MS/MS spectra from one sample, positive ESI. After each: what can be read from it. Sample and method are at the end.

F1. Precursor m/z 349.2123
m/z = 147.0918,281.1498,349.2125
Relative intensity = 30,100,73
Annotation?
The ion is C19H29N2O4+. (p = 0.99). It comes off at 318 s.

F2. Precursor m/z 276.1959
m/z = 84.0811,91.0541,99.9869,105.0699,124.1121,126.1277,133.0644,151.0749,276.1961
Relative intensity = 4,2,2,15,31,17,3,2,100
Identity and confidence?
The ion is C17H26NO2+. (p = 0.99). It comes off at 298 s.

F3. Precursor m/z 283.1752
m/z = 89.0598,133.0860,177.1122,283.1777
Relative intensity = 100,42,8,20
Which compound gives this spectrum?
The ion is C12H27O7+. Class: Organooxygen compounds. (p = 1.00). It comes off at 175 s.

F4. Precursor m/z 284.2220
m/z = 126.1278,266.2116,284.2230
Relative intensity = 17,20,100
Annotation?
C16H30NO3+; most likely C16H29NO3 as [M+H]+. No structure assigned. (p = 0.88). It comes off at 288 s.

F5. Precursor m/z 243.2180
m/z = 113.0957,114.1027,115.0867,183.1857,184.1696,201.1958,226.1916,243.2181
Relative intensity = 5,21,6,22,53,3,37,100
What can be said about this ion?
C12H27N4O+; most likely C12H26N4O as [M+H]+. No structure assigned. (p = 0.98). It comes off at 298 s.

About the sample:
Source given for the study: environmental samples
Instrument: Q Exactive
Sample metadata: extract: solid phase extraction (PPL), methanol; setting: oxycline; method: C18 reverse phase, Q Exactive, positive ESI; material: dissolved organic matter from seawater (PPL extract)
Study: Lab ETNP 2017 and 2018
Repository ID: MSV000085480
